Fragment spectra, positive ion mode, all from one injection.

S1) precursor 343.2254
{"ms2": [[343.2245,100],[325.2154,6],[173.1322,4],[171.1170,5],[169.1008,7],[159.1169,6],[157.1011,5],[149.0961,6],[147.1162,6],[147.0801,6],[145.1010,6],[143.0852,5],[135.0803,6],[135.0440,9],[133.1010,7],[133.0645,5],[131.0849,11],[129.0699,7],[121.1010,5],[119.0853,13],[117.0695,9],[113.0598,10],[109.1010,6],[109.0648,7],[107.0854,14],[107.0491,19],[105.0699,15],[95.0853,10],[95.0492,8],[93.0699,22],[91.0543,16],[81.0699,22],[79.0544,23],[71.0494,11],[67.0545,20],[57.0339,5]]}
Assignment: Ion formula C22H31O3+; adduct and structure open. Estimated probability 1.00. Retention 408 s.
Peaks:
343.2245 C22H31O3+ precursor
325.2154 C22H29O2+ (H2O lost)
173.1322 C13H17+
171.1170 C13H15+
169.1008 C13H13+
159.1169 C12H15+
157.1011 C12H13+
149.0961 C10H13O+
147.1162 C11H15+
147.0801 C10H11O+
145.1010 C11H13+
143.0852 C11H11+
135.0803 C9H11O+
135.0440 C8H7O2+
133.1010 C10H13+
133.0645 C9H9O+
131.0849 C10H11+
129.0699 C10H9+
121.1010 C9H13+
119.0853 C9H11+
117.0695 C9H9+
113.0598 C6H9O2+
109.1010 C8H13+
109.0648 C7H9O+
107.0854 C8H11+
107.0491 C7H7O+
105.0699 C8H9+
95.0853 C7H11+
95.0492 C6H7O+
93.0699 C7H9+
91.0543 C7H7+
81.0699 C6H9+
79.0544 C6H7+
71.0494 C4H7O+
67.0545 C5H7+
57.0339 C3H5O+

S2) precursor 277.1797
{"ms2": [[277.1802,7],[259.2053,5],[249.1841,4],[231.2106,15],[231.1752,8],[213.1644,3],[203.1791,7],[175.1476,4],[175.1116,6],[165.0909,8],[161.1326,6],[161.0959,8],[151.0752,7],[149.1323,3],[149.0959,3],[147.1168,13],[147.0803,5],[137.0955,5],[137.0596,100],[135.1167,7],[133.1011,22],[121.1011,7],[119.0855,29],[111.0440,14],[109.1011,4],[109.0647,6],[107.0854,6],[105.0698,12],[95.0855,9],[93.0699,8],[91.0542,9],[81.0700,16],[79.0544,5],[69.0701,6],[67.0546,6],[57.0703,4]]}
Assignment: Ion formula C17H25O3+; adduct and structure open. Estimated probability 1.00. Retention 412 s.
Peaks:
277.1802 C17H25O3+ precursor
249.1841 C16H25O2+ (CO lost)
231.1752 C16H23O+ (CH2O2 lost)
203.1791 C15H23+ (C2H2O3 lost)
175.1116 C12H15O+
165.0909 C10H13O2+
161.1326 C12H17+
161.0959 C11H13O+
151.0752 C9H11O2+
147.1168 C11H15+
147.0803 C10H11O+
137.0955 C9H13O+
137.0596 C8H9O2+
135.1167 C10H15+
133.1011 C10H13+
121.1011 C9H13+
119.0855 C9H11+
111.0440 C6H7O2+
109.1011 C8H13+
109.0647 C7H9O+
107.0854 C8H11+
105.0698 C8H9+
95.0855 C7H11+
93.0699 C7H9+
91.0542 C7H7+
81.0700 C6H9+
79.0544 C6H7+
69.0701 C5H9+
67.0546 C5H7+
57.0703 C4H9+

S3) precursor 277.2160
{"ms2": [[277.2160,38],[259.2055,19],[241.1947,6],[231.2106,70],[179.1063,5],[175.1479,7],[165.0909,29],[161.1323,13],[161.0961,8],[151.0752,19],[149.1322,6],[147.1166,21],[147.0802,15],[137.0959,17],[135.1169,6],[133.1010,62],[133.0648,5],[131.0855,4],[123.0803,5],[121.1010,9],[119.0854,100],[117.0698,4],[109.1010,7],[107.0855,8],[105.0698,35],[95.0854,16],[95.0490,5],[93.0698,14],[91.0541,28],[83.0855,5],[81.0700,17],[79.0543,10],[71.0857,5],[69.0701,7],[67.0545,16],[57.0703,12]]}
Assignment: Ion formula C18H29O2+; adduct and structure open. Estimated probability 1.00. Retention 415 s.
Peaks:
277.2160 C18H29O2+ precursor
259.2055 C18H27O+ (H2O lost)
241.1947 C18H25+ (2 H2O lost)
231.2106 C17H27+ (CH2O2 lost)
179.1063 C11H15O2+ (C7H14 lost)
175.1479 C13H19+
165.0909 C10H13O2+
161.1323 C12H17+
161.0961 C11H13O+
151.0752 C9H11O2+
149.1322 C11H17+
147.1166 C11H15+
147.0802 C10H11O+
137.0959 C9H13O+
135.1169 C10H15+
133.1010 C10H13+
133.0648 C9H9O+
123.0803 C8H11O+
121.1010 C9H13+
119.0854 C9H11+
117.0698 C9H9+
109.1010 C8H13+
107.0855 C8H11+
105.0698 C8H9+
95.0854 C7H11+
95.0490 C6H7O+
93.0698 C7H9+
91.0541 C7H7+
83.0855 C6H11+
81.0700 C6H9+
79.0543 C6H7+
71.0857 C5H11+
69.0701 C5H9+
67.0545 C5H7+
57.0703 C4H9+

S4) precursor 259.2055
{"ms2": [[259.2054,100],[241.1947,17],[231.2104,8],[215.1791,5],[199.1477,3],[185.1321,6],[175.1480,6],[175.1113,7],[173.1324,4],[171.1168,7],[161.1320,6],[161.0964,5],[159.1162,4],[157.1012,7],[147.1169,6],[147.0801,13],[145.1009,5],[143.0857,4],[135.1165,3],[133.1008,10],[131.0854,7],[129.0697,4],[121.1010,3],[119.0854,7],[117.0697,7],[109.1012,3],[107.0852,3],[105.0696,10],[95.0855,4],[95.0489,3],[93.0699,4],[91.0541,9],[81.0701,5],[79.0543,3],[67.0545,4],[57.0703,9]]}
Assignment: Ion formula C18H27O+; adduct and structure open. Estimated probability 1.00. Retention 415 s.
Peaks:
259.2054 C18H27O+ precursor
241.1947 C18H25+ (H2O lost)
231.2104 C17H27+ (CO lost)
215.1791 C16H23+ (C2H4O lost)
199.1477 C15H19+ (C3H8O lost)
185.1321 C14H17+ (C4H10O lost)
175.1480 C13H19+ (C5H8O lost)
175.1113 C12H15O+ (C6H12 lost)
173.1324 C13H17+ (C5H10O lost)
171.1168 C13H15+ (C5H12O lost)
161.1320 C12H17+ (C6H10O lost)
161.0964 C11H13O+ (C7H14 lost)
159.1162 C12H15+
157.1012 C12H13+
147.1169 C11H15+
147.0801 C10H11O+
145.1009 C11H13+
143.0857 C11H11+
135.1165 C10H15+
133.1008 C10H13+
131.0854 C10H11+
129.0697 C10H9+
121.1010 C9H13+
119.0854 C9H11+
117.0697 C9H9+
109.1012 C8H13+
107.0852 C8H11+
105.0696 C8H9+
95.0855 C7H11+
95.0489 C6H7O+
93.0699 C7H9+
91.0541 C7H7+
81.0701 C6H9+
79.0543 C6H7+
67.0545 C5H7+
57.0703 C4H9+

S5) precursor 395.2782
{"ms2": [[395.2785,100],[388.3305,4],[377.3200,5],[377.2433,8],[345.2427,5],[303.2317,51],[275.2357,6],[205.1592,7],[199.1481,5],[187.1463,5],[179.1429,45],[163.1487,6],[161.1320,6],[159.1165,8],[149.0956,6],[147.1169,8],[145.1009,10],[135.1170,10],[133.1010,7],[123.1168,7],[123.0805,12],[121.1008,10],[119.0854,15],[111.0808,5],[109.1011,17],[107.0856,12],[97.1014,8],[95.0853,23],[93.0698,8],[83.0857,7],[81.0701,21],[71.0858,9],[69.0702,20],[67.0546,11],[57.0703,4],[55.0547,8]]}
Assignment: Ion C23H39O5+, likely [M+H]+ of C23H38O5; structure open. Estimated probability 0.83. Retention 416 s.
Structure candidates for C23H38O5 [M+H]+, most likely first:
0.12 CCCCCc1oc(C=CCCCCCCC(=O)OCC(O)CO)c(C)c1C (in silico)
0.88 none of these
Peaks:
395.2785 C23H39O5+ precursor
345.2427 C22H33O3+ (CH6O2 lost)
303.2317 C20H31O2+ (C3H8O3 lost)
205.1592 C14H21O+
199.1481 C15H19+
179.1429 C12H19O+
163.1487 C12H19+
161.1320 C12H17+
159.1165 C12H15+
149.0956 C10H13O+
147.1169 C11H15+
145.1009 C11H13+
135.1170 C10H15+
133.1010 C10H13+
123.1168 C9H15+
123.0805 C8H11O+
121.1008 C9H13+
119.0854 C9H11+
111.0808 C7H11O+
109.1011 C8H13+
107.0856 C8H11+
97.1014 C7H13+
95.0853 C7H11+
93.0698 C7H9+
83.0857 C6H11+
81.0701 C6H9+
71.0858 C5H11+
69.0702 C5H9+
67.0546 C5H7+
57.0703 C4H9+
55.0547 C4H7+

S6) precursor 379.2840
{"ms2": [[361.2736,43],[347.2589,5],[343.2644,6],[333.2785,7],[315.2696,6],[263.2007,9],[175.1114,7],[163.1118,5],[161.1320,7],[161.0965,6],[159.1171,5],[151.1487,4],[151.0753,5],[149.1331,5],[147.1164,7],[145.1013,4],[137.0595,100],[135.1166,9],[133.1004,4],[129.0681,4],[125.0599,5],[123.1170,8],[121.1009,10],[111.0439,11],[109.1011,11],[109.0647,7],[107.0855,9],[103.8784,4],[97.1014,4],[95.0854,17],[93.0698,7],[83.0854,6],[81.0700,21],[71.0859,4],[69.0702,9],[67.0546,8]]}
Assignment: Ion formula C23H39O4+; adduct and structure open. Estimated probability 1.00. Retention 421 s.
Peaks:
361.2736 C23H37O3+ (H2O lost)
347.2589 C22H35O3+ (CH4O lost)
333.2785 C22H37O2+ (CH2O2 lost)
263.2007 C17H27O2+
175.1114 C12H15O+
163.1118 C11H15O+
161.1320 C12H17+
161.0965 C11H13O+
159.1171 C12H15+
151.1487 C11H19+
151.0753 C9H11O2+
149.1331 C11H17+
147.1164 C11H15+
145.1013 C11H13+
137.0595 C8H9O2+
135.1166 C10H15+
133.1004 C10H13+
125.0599 C7H9O2+
123.1170 C9H15+
121.1009 C9H13+
111.0439 C6H7O2+
109.1011 C8H13+
109.0647 C7H9O+
107.0855 C8H11+
97.1014 C7H13+
95.0854 C7H11+
93.0698 C7H9+
83.0854 C6H11+
81.0700 C6H9+
71.0859 C5H11+
69.0702 C5H9+
67.0546 C5H7+

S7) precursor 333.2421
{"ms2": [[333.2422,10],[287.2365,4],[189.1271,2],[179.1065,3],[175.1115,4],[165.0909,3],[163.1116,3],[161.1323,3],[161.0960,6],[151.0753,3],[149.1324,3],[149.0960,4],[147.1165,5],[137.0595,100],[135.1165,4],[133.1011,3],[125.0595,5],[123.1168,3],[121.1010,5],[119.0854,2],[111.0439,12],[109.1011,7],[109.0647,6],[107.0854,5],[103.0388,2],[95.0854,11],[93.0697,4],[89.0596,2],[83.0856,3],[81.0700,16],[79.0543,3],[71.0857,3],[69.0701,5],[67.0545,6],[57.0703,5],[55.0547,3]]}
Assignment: Ion formula C21H33O3+; adduct and structure open. Estimated probability 1.00. Retention 429 s.
Peaks:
333.2422 C21H33O3+ precursor
175.1115 C12H15O+
161.0960 C11H13O+
147.1165 C11H15+
137.0595 C8H9O2+
135.1165 C10H15+
125.0595 C7H9O2+
121.1010 C9H13+
111.0439 C6H7O2+
109.1011 C8H13+
109.0647 C7H9O+
107.0854 C8H11+
95.0854 C7H11+
81.0700 C6H9+
69.0701 C5H9+
67.0545 C5H7+
57.0703 C4H9+

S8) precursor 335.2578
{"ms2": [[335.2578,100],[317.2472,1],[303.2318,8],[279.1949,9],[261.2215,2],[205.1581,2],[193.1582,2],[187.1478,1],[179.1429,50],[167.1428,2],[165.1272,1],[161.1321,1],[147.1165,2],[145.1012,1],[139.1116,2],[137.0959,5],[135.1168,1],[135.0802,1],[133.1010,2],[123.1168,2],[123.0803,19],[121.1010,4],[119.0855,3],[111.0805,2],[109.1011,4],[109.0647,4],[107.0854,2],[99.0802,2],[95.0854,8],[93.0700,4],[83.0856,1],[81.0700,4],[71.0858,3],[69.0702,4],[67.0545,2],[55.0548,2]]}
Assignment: Ion formula C21H35O3+; adduct and structure open. Estimated probability 1.00. Retention 446 s.
Peaks:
335.2578 C21H35O3+ precursor
303.2318 C20H31O2+ (CH4O lost)
279.1949 C17H27O3+ (C4H8 lost)
179.1429 C12H19O+
167.1428 C11H19O+
139.1116 C9H15O+
137.0959 C9H13O+
123.0803 C8H11O+
121.1010 C9H13+
119.0855 C9H11+
109.1011 C8H13+
109.0647 C7H9O+
107.0854 C8H11+
95.0854 C7H11+
93.0700 C7H9+
81.0700 C6H9+
71.0858 C5H11+
69.0702 C5H9+

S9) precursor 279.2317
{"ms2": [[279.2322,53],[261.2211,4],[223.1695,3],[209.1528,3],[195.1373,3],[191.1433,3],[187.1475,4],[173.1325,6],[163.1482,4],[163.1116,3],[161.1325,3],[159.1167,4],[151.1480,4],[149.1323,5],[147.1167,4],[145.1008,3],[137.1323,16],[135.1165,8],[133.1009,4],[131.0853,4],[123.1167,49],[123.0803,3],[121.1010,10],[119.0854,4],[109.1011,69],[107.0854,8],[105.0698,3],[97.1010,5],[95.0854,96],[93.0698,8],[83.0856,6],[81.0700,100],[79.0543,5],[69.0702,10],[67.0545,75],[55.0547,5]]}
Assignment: Ion formula C18H31O2+; adduct and structure open. Estimated probability 1.00. Retention 451 s.
Peaks:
279.2322 C18H31O2+ precursor
261.2211 C18H29O+ (H2O lost)
151.1480 C11H19+
149.1323 C11H17+
137.1323 C10H17+
135.1165 C10H15+
133.1009 C10H13+
131.0853 C10H11+
123.1167 C9H15+
121.1010 C9H13+
109.1011 C8H13+
107.0854 C8H11+
97.1010 C7H13+
95.0854 C7H11+
93.0698 C7H9+
83.0856 C6H11+
81.0700 C6H9+
79.0543 C6H7+
69.0702 C5H9+
67.0545 C5H7+
55.0547 C4H7+

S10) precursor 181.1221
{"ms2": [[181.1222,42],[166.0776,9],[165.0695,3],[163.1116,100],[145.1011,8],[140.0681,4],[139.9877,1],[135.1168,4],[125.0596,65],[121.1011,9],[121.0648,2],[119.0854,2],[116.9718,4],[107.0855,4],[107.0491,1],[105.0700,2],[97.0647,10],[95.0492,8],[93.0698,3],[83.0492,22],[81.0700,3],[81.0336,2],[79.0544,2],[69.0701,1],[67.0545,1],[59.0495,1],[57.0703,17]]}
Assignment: Ion formula C11H17O2+; adduct and structure open. Estimated probability 1.00. Retention 452 s.
Peaks:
181.1222 C11H17O2+ precursor
163.1116 C11H15O+ (H2O lost)
145.1011 C11H13+ (2 H2O lost)
125.0596 C7H9O2+ (C4H8 lost)
121.1011 C9H13+ (C2H4O2 lost)
107.0855 C8H11+ (C3H6O2 lost)
97.0647 C6H9O+ (C5H8O lost)
95.0492 C6H7O+ (C5H10O lost)
83.0492 C5H7O+ (C6H10O lost)
57.0703 C4H9+

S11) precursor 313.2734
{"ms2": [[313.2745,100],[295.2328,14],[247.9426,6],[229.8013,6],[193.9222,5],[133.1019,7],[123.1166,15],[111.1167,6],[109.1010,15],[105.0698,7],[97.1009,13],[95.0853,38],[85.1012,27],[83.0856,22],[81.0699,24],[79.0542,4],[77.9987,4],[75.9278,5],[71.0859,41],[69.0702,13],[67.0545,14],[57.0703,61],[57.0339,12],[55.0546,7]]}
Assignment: Ion formula C19H37O3+; adduct and structure open. Estimated probability 1.00. Retention 464 s.
Peaks:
313.2745 C19H37O3+ precursor
133.1019 C10H13+
123.1166 C9H15+
111.1167 C8H15+
109.1010 C8H13+
105.0698 C8H9+
97.1009 C7H13+
95.0853 C7H11+
85.1012 C6H13+
83.0856 C6H11+
81.0699 C6H9+
79.0542 C6H7+
71.0859 C5H11+
69.0702 C5H9+
67.0545 C5H7+
57.0703 C4H9+
57.0339 C3H5O+
55.0546 C4H7+

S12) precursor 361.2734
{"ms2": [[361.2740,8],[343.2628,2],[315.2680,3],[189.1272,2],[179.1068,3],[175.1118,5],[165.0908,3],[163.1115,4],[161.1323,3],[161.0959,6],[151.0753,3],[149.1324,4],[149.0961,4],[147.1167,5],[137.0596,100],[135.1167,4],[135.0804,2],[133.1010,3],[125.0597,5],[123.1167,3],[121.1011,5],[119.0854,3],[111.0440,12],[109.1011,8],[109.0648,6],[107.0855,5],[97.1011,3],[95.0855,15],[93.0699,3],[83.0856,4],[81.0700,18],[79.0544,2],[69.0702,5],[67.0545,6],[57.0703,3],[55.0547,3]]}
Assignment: Ion formula C23H37O3+; adduct and structure open. Estimated probability 0.99. Retention 521 s.
Peaks:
361.2740 C23H37O3+ precursor
175.1118 C12H15O+
161.0959 C11H13O+
147.1167 C11H15+
137.0596 C8H9O2+
125.0597 C7H9O2+
121.1011 C9H13+
111.0440 C6H7O2+
109.1011 C8H13+
109.0648 C7H9O+
107.0855 C8H11+
95.0855 C7H11+
81.0700 C6H9+
69.0702 C5H9+
67.0545 C5H7+

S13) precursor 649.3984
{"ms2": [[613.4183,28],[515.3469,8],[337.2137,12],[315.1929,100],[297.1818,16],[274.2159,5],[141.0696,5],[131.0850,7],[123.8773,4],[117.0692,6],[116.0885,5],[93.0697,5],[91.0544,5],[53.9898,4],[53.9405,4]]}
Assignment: No confident match or formula. Retention 543 s.

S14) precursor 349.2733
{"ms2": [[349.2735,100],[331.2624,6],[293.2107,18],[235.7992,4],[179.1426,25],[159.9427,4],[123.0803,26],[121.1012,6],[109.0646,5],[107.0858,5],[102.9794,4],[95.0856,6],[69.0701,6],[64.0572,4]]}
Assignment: Ion formula C22H37O3+; adduct and structure open. Estimated probability 0.99. Retention 550 s.
Peaks:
349.2735 C22H37O3+ precursor
331.2624 C22H35O2+ (H2O lost)
293.2107 C18H29O3+ (C4H8 lost)
179.1426 C12H19O+
123.0803 C8H11O+
121.1012 C9H13+
109.0646 C7H9O+
107.0858 C8H11+
95.0856 C7H11+
69.0701 C5H9+

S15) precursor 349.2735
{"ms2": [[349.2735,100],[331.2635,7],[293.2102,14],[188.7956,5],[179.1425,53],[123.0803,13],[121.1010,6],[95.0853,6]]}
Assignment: Ion formula C22H37O3+; adduct and structure open. Estimated probability 0.99. Retention 578 s.
Peaks:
349.2735 C22H37O3+ precursor
331.2635 C22H35O2+ (H2O lost)
293.2102 C18H29O3+ (C4H8 lost)
179.1425 C12H19O+
123.0803 C8H11O+
121.1010 C9H13+
95.0853 C7H11+

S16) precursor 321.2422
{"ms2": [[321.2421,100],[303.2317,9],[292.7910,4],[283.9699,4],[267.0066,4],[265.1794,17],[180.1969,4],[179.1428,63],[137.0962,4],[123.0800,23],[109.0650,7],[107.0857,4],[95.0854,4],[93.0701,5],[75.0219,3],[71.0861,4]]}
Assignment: Ion formula C20H33O3+; adduct and structure open. Estimated probability 1.00. Retention 587 s.
Peaks:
321.2421 C20H33O3+ precursor
303.2317 C20H31O2+ (H2O lost)
265.1794 C16H25O3+ (C4H8 lost)
179.1428 C12H19O+
137.0962 C9H13O+
123.0800 C8H11O+
109.0650 C7H9O+
107.0857 C8H11+
95.0854 C7H11+
93.0701 C7H9+
71.0861 C5H11+

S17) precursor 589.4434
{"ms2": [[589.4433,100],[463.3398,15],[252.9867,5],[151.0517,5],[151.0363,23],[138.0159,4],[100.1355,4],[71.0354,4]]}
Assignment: No confident match or formula. Retention 595 s.

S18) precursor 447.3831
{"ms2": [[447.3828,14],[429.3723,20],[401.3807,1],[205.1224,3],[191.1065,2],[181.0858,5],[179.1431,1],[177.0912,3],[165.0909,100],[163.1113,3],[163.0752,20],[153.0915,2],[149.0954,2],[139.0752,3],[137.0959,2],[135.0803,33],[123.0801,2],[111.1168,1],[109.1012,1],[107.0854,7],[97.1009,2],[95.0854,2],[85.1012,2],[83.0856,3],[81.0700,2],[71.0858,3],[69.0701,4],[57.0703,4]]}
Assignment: Ion formula C29H51O3+; adduct and structure open. Estimated probability 1.00. Retention 602 s.
Peaks:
447.3828 C29H51O3+ precursor
429.3723 C29H49O2+ (H2O lost)
181.0858 C10H13O3+
165.0909 C10H13O2+
163.0752 C10H11O2+
135.0803 C9H11O+
107.0854 C8H11+

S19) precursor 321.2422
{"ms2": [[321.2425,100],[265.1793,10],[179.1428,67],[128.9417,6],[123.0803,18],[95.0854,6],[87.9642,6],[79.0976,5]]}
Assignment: Ion formula C20H33O3+; adduct and structure open. Estimated probability 1.00. Retention 609 s.
Peaks:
321.2425 C20H33O3+ precursor
265.1793 C16H25O3+ (C4H8 lost)
179.1428 C12H19O+
123.0803 C8H11O+
95.0854 C7H11+

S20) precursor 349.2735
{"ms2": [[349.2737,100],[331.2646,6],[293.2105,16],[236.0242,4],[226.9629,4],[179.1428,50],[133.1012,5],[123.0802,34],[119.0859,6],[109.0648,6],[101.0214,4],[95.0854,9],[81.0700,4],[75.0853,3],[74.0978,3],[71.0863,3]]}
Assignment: Ion formula C22H37O3+; adduct and structure open. Estimated probability 0.97. Retention 625 s.
Peaks:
349.2737 C22H37O3+ precursor
293.2105 C18H29O3+ (C4H8 lost)
179.1428 C12H19O+
133.1012 C10H13+
123.0802 C8H11O+
119.0859 C9H11+
109.0648 C7H9O+
95.0854 C7H11+
81.0700 C6H9+
71.0863 C5H11+

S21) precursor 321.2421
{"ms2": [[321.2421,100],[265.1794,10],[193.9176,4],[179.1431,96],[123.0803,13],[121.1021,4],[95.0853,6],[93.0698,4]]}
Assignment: Ion formula C20H33O3+; adduct and structure open. Estimated probability 1.00. Retention 631 s.
Peaks:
321.2421 C20H33O3+ precursor
265.1794 C16H25O3+ (C4H8 lost)
179.1431 C12H19O+
123.0803 C8H11O+
95.0853 C7H11+
93.0698 C7H9+

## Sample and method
Source given for the study: environmental samples
Acquired on: Q Exactive
Method: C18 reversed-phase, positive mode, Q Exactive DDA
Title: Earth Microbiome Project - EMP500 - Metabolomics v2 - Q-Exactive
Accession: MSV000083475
